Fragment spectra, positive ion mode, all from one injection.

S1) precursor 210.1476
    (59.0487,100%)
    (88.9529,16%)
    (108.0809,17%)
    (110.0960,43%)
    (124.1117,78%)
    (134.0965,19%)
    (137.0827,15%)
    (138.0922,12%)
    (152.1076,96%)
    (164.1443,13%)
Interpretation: The ion is C12H20NO2+. tR 10.1 min.
Annotated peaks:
59.0487 = C3H7O+ loss of C9H13NO
108.0809 = C7H10N+ loss of C5H10O2
110.0960 = C7H12N+ loss of C5H8O2
124.1117 = C8H14N+ loss of C4H6O2
134.0965 = C9H12N+ loss of C3H8O2
137.0827 = C8H11NO+•
138.0922 = C8H12NO+ loss of C4H8O
152.1076 = C9H14NO+ loss of C3H6O
164.1443 = C11H18N+ loss of CH2O2

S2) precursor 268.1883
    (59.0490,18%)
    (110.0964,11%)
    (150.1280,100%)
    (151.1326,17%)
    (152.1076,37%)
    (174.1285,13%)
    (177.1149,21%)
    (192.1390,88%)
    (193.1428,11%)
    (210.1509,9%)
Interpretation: C15H26NO3+; most likely C15H25NO3 as [M+H]+. No structure assigned. tR 10.4 min.
Annotated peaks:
59.0490 = C3H7O+
110.0964 = C7H12N+ loss of C8H14O3
150.1280 = C10H16N+ loss of C5H10O3
152.1076 = C9H14NO+ loss of C6H12O2
174.1285 = C12H16N+ loss of C3H10O3
192.1390 = C12H18NO+ loss of C3H8O2

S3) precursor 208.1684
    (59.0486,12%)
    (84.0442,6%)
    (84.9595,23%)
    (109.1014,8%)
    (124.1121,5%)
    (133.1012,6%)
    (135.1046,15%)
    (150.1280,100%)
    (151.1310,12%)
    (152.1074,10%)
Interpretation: The ion is C13H22NO+. tR 10.4 min.
Annotated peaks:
59.0486 = C3H7O+ loss of C10H15N
84.0442 = C4H6NO+ loss of C9H16
109.1014 = C8H13+ loss of C5H9NO
124.1121 = C8H14N+ loss of C5H8O
133.1012 = C10H13+ loss of C3H9NO
135.1046 = C9H13N+•
150.1280 = C10H16N+ loss of C3H6O
152.1074 = C9H14NO+ loss of C4H8

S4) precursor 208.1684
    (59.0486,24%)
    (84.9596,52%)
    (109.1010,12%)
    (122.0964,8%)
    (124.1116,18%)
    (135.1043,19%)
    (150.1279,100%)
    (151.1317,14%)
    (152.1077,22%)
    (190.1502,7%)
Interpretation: The ion is C13H22NO+. tR 10.5 min.
Annotated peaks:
59.0486 = C3H7O+ loss of C10H15N
109.1010 = C8H13+ loss of C5H9NO
122.0964 = C8H12N+ loss of C5H10O
124.1116 = C8H14N+ loss of C5H8O
135.1043 = C9H13N+•
150.1279 = C10H16N+ loss of C3H6O
152.1077 = C9H14NO+ loss of C4H8

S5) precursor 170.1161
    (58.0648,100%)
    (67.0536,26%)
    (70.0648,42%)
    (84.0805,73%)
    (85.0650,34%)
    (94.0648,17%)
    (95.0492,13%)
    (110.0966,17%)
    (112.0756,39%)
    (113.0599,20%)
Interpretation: The ion is C9H16NO2+. tR 10.6 min.
Annotated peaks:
58.0648 = C3H8N+ loss of C6H8O2
67.0536 = C5H7+ loss of C4H9NO2
70.0648 = C4H8N+ loss of C5H8O2
84.0805 = C5H10N+ loss of C4H6O2
85.0650 = C5H9O+ loss of C4H7NO
94.0648 = C6H8N+ loss of C3H8O2
95.0492 = C6H7O+ loss of C3H9NO
110.0966 = C7H12N+ loss of C2H4O2
112.0756 = C6H10NO+ loss of C3H6O
113.0599 = C6H9O2+ loss of C3H7N

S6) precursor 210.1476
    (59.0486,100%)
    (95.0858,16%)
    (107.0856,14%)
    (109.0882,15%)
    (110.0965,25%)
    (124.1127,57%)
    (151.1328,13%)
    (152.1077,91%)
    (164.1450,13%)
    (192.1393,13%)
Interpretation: The ion is C12H20NO2+. tR 10.7 min.
Annotated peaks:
59.0486 = C3H7O+ loss of C9H13NO
95.0858 = C7H11+ loss of C5H9NO2
107.0856 = C8H11+ loss of C4H9NO2
110.0965 = C7H12N+ loss of C5H8O2
124.1127 = C8H14N+ loss of C4H6O2
152.1077 = C9H14NO+ loss of C3H6O
192.1393 = C12H18NO+ loss of H2O

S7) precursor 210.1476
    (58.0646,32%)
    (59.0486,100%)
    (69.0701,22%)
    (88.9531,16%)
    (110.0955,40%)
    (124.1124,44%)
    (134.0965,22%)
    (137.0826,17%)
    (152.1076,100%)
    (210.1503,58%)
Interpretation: The ion is C12H20NO2+. tR 10.7 min.
Annotated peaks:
58.0646 = C3H8N+ loss of C9H12O2
59.0486 = C3H7O+ loss of C9H13NO
69.0701 = C5H9+ loss of C7H11NO2
110.0955 = C7H12N+ loss of C5H8O2
124.1124 = C8H14N+ loss of C4H6O2
134.0965 = C9H12N+ loss of C3H8O2
137.0826 = C8H11NO+•
152.1076 = C9H14NO+ loss of C3H6O
210.1503 = C12H20NO2+ precursor

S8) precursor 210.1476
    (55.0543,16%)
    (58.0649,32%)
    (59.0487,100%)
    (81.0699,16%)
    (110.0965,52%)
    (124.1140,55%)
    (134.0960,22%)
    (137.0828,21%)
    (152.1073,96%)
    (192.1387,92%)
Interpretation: C12H20NO2+; most likely C12H19NO2 as [M+H]+. No structure assigned. tR 10.8 min.
Annotated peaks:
55.0543 = C4H7+ loss of C8H13NO2
58.0649 = C3H8N+ loss of C9H12O2
59.0487 = C3H7O+ loss of C9H13NO
81.0699 = C6H9+ loss of C6H11NO2
110.0965 = C7H12N+ loss of C5H8O2
134.0960 = C9H12N+ loss of C3H8O2
137.0828 = C8H11NO+•
152.1073 = C9H14NO+ loss of C3H6O
192.1387 = C12H18NO+ loss of H2O

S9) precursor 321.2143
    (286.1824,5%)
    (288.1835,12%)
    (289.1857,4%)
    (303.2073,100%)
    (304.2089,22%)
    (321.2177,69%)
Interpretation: The ion is C18H29N2O3+. Another ion of the same compound would help confirm this. tR 10.8 min.
Annotated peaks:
288.1835 = C17H24N2O2+•
303.2073 = C18H27N2O2+ loss of H2O
321.2177 = C18H29N2O3+ precursor

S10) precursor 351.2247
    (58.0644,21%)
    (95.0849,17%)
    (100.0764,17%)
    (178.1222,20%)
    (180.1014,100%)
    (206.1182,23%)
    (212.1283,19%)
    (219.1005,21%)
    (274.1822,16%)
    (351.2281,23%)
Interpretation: C19H31N2O4+; most likely C19H30N2O4 as [M+H]+. No structure assigned. tR 10.8 min.
Annotated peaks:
58.0644 = C3H8N+
95.0849 = C7H11+
100.0764 = C5H10NO+
178.1222 = C11H16NO+ loss of C8H15NO3
180.1014 = C10H14NO2+ loss of C9H17NO2
206.1182 = C12H16NO2+ loss of C7H15NO2
212.1283 = C11H18NO3+ loss of C8H13NO
351.2281 = C19H31N2O4+ precursor

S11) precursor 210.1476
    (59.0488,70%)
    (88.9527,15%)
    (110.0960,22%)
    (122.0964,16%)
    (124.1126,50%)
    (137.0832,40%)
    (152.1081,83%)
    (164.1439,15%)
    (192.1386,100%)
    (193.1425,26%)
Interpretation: C12H20NO2+; most likely C12H19NO2 as [M+H]+. No structure assigned. tR 10.8 min.
Annotated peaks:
59.0488 = C3H7O+ loss of C9H13NO
110.0960 = C7H12N+ loss of C5H8O2
122.0964 = C8H12N+ loss of C4H8O2
124.1126 = C8H14N+ loss of C4H6O2
137.0832 = C8H11NO+•
152.1081 = C9H14NO+ loss of C3H6O
164.1439 = C11H18N+ loss of CH2O2
192.1386 = C12H18NO+ loss of H2O

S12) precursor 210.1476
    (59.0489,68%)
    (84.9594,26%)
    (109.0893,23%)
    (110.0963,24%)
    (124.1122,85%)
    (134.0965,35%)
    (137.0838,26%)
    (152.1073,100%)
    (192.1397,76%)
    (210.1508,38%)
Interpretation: The ion is C12H20NO2+. tR 10.9 min.
Annotated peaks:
59.0489 = C3H7O+ loss of C9H13NO
110.0963 = C7H12N+ loss of C5H8O2
124.1122 = C8H14N+ loss of C4H6O2
134.0965 = C9H12N+ loss of C3H8O2
137.0838 = C8H11NO+•
152.1073 = C9H14NO+ loss of C3H6O
210.1508 = C12H20NO2+ precursor

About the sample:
Source: Streptomyces sp.
Study design: An endophytic Streptomyces strain from Citrus was cultured in two media and analysed by LC-MS for molecular networking. Culture broth (Meio) and mycelium (Micelio) extracts, some with XAD resin, were compared.
Sample metadata: material: mycelium; strain: CBMAI 2043
Title: Endophytic Streptomyces sp. CBMAI 2043
